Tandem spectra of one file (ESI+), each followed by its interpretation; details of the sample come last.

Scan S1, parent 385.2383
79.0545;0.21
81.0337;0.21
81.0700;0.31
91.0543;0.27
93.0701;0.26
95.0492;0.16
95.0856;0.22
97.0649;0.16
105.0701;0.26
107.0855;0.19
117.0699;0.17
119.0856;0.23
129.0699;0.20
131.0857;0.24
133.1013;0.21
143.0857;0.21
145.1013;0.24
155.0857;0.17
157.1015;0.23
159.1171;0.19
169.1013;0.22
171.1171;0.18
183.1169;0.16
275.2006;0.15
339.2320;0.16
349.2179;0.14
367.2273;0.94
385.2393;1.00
Composition C24H33O4+; not identified further. Confidence 0.99. Elutes at 10.4 min.
Peak formulas, by exact mass: 79.0545 = C6H7+; 81.0337 = C5H5O+; 81.0700 = C6H9+; 91.0543 = C7H7+; 93.0701 = C7H9+; 95.0492 = C6H7O+; 95.0856 = C7H11+; 97.0649 = C6H9O+; 105.0701 = C8H9+; 107.0855 = C8H11+; 117.0699 = C9H9+; 119.0856 = C9H11+; 129.0699 = C10H9+; 131.0857 = C10H11+; 133.1013 = C10H13+; 143.0857 = C11H11+; 145.1013 = C11H13+; 155.0857 = C12H11+; 157.1015 = C12H13+; 159.1171 = C12H15+; 169.1013 = C13H13+; 171.1171 = C13H15+; 183.1169 = C14H15+; 275.2006 = C18H27O2+; 339.2320 = C23H31O2+ loss of CH2O2; 349.2179 = C24H29O2+ loss of 2 H2O; 367.2273 = C24H31O3+ loss of H2O; 385.2393 = C24H33O4+ (precursor)

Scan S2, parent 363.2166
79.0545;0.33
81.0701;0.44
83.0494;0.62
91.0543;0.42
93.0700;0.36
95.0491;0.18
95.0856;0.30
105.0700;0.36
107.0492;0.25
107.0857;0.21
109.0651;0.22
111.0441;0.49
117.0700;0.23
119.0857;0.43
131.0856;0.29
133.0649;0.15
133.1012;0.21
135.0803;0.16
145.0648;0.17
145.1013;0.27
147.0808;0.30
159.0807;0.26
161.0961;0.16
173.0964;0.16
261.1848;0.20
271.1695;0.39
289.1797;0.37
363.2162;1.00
Tentative composition C21H31O5+. Confidence 0.80. Elutes at 10.4 min.
Peak formulas, by exact mass: 79.0545 = C6H7+; 81.0701 = C6H9+; 83.0494 = C5H7O+; 91.0543 = C7H7+; 93.0700 = C7H9+; 95.0491 = C6H7O+; 95.0856 = C7H11+; 105.0700 = C8H9+; 107.0492 = C7H7O+; 107.0857 = C8H11+; 109.0651 = C7H9O+; 111.0441 = C6H7O2+; 117.0700 = C9H9+; 119.0857 = C9H11+; 131.0856 = C10H11+; 133.0649 = C9H9O+; 133.1012 = C10H13+; 135.0803 = C9H11O+; 145.0648 = C10H9O+; 145.1013 = C11H13+; 147.0808 = C10H11O+; 159.0807 = C11H11O+; 161.0961 = C11H13O+; 173.0964 = C12H13O+; 261.1848 = C17H25O2+; 271.1695 = C18H23O2+ loss of C3H8O3; 289.1797 = C18H25O3+ loss of C3H6O2; 363.2162 = C21H31O5+ (precursor)

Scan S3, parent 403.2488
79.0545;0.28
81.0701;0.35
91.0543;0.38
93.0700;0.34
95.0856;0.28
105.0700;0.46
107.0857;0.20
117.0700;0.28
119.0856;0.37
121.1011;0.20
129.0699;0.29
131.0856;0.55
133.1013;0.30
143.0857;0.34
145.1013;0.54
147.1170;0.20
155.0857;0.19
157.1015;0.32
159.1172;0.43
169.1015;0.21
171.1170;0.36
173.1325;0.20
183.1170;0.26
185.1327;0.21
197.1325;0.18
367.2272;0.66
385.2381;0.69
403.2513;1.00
Composition C24H35O5+; not identified further. Confidence 1.00. Elutes at 10.4 min.
Peak formulas, by exact mass: 79.0545 = C6H7+; 81.0701 = C6H9+; 91.0543 = C7H7+; 93.0700 = C7H9+; 95.0856 = C7H11+; 105.0700 = C8H9+; 107.0857 = C8H11+; 117.0700 = C9H9+; 119.0856 = C9H11+; 129.0699 = C10H9+; 131.0856 = C10H11+; 133.1013 = C10H13+; 143.0857 = C11H11+; 145.1013 = C11H13+; 147.1170 = C11H15+; 155.0857 = C12H11+; 157.1015 = C12H13+; 159.1172 = C12H15+; 169.1015 = C13H13+; 171.1170 = C13H15+; 173.1325 = C13H17+; 183.1170 = C14H15+; 185.1327 = C14H17+; 197.1325 = C15H17+; 367.2272 = C24H31O3+ loss of 2 H2O; 385.2381 = C24H33O4+ loss of H2O; 403.2513 = C24H35O5+ (precursor)

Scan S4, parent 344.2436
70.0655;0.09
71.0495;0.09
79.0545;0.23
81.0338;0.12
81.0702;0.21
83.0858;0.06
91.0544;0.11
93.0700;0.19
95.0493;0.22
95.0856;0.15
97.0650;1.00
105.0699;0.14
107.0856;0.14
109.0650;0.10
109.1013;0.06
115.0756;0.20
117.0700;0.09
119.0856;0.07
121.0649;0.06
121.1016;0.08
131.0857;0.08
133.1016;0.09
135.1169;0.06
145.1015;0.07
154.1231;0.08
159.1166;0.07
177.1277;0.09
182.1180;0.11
C18H34NO5+; most likely C18H30O5 as [M+NH4]+. No structure assigned. Confidence 0.97. Elutes at 10.2 min.
Peak formulas, by exact mass: 71.0495 = C4H7O+; 79.0545 = C6H7+; 81.0338 = C5H5O+; 81.0702 = C6H9+; 83.0858 = C6H11+; 91.0544 = C7H7+; 93.0700 = C7H9+; 95.0493 = C6H7O+; 95.0856 = C7H11+; 97.0650 = C6H9O+; 105.0699 = C8H9+; 107.0856 = C8H11+; 109.0650 = C7H9O+; 109.1013 = C8H13+; 115.0756 = C6H11O2+; 117.0700 = C9H9+; 119.0856 = C9H11+; 121.0649 = C8H9O+; 131.0857 = C10H11+; 133.1016 = C10H13+; 135.1169 = C10H15+; 145.1015 = C11H13+; 154.1231 = C9H16NO+; 159.1166 = C12H15+; 177.1277 = C12H17O+; 182.1180 = C10H16NO2+

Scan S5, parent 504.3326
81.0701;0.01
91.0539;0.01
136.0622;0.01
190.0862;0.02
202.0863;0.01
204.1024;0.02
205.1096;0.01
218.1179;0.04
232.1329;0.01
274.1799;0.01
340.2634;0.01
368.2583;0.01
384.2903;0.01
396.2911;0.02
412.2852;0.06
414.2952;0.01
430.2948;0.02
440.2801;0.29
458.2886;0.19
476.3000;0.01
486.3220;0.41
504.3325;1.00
Composition C29H46NO6+; not identified further. Confidence 0.97. Elutes at 10.4 min.
Peak formulas, by exact mass: 190.0862 = C11H12NO2+; 204.1024 = C12H14NO2+; 218.1179 = C13H16NO2+; 412.2852 = C26H38NO3+ loss of C3H8O3; 440.2801 = C27H38NO4+ loss of C2H8O2; 458.2886 = C27H40NO5+ loss of C2H6O; 486.3220 = C29H44NO5+ loss of H2O; 504.3325 = C29H46NO6+ (precursor)

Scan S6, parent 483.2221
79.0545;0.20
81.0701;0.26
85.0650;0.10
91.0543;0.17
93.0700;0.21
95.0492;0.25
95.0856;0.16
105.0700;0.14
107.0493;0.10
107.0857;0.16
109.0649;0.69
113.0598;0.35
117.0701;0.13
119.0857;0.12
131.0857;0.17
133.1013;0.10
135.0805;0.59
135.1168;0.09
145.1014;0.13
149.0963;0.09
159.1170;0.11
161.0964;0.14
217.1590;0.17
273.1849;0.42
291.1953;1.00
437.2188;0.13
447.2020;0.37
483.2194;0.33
Composition C24H35O10+; not identified further. Confidence 0.98. Elutes at 10.4 min.
Peak formulas, by exact mass: 79.0545 = C6H7+; 81.0701 = C6H9+; 85.0650 = C5H9O+; 91.0543 = C7H7+; 93.0700 = C7H9+; 95.0492 = C6H7O+; 95.0856 = C7H11+; 105.0700 = C8H9+; 107.0493 = C7H7O+; 107.0857 = C8H11+; 109.0649 = C7H9O+; 113.0598 = C6H9O2+; 117.0701 = C9H9+; 119.0857 = C9H11+; 131.0857 = C10H11+; 133.1013 = C10H13+; 135.0805 = C9H11O+; 135.1168 = C10H15+; 145.1014 = C11H13+; 149.0963 = C10H13O+; 159.1170 = C12H15+; 161.0964 = C11H13O+; 217.1590 = C15H21O+; 273.1849 = C18H25O2+; 291.1953 = C18H27O3+; 437.2188 = C23H33O8+ loss of CH2O2; 447.2020 = C24H31O8+ loss of 2 H2O; 483.2194 = C24H35O10+ (precursor)

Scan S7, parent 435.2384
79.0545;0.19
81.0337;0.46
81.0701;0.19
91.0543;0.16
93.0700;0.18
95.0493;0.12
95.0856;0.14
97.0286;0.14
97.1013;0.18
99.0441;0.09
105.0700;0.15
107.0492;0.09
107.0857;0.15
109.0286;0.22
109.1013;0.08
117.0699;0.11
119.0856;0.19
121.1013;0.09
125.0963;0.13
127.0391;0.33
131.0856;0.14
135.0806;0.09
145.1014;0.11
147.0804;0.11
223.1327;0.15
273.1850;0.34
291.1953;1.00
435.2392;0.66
Tentative composition C24H35O7+. Confidence 0.87. Elutes at 10.2 min.
Peak formulas, by exact mass: 79.0545 = C6H7+; 81.0337 = C5H5O+; 81.0701 = C6H9+; 91.0543 = C7H7+; 93.0700 = C7H9+; 95.0493 = C6H7O+; 95.0856 = C7H11+; 97.0286 = C5H5O2+; 97.1013 = C7H13+; 99.0441 = C5H7O2+; 105.0700 = C8H9+; 107.0492 = C7H7O+; 107.0857 = C8H11+; 109.0286 = C6H5O2+; 109.1013 = C8H13+; 117.0699 = C9H9+; 119.0856 = C9H11+; 125.0963 = C8H13O+; 127.0391 = C6H7O3+; 131.0856 = C10H11+; 135.0806 = C9H11O+; 145.1014 = C11H13+; 147.0804 = C10H11O+; 223.1327 = C13H19O3+; 273.1850 = C18H25O2+; 291.1953 = C18H27O3+; 435.2392 = C24H35O7+ (precursor)

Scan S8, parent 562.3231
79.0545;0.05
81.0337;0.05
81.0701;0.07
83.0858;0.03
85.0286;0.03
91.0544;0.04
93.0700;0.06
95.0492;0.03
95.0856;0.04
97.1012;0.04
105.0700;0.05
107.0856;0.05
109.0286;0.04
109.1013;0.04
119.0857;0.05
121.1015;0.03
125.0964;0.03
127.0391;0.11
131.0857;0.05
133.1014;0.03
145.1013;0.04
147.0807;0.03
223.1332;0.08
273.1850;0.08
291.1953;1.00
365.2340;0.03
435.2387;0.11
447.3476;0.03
C27H48NO11+; most likely C27H44O11 as [M+NH4]+. No structure assigned. Confidence 0.94. Elutes at 10.2 min.
Peak formulas, by exact mass: 79.0545 = C6H7+; 81.0337 = C5H5O+; 81.0701 = C6H9+; 91.0544 = C7H7+; 93.0700 = C7H9+; 95.0856 = C7H11+; 97.1012 = C7H13+; 105.0700 = C8H9+; 107.0856 = C8H11+; 109.0286 = C6H5O2+; 119.0857 = C9H11+; 127.0391 = C6H7O3+; 131.0857 = C10H11+; 223.1332 = C13H19O3+; 273.1850 = C18H25O2+; 291.1953 = C18H27O3+; 435.2387 = C24H35O7+

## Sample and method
Source given for the study: Solanum lycopersicum
Mass spectrometer: Q Exactive
Sample: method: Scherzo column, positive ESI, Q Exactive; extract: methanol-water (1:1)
Project: Tomato Endophyte Positive Mode
Repository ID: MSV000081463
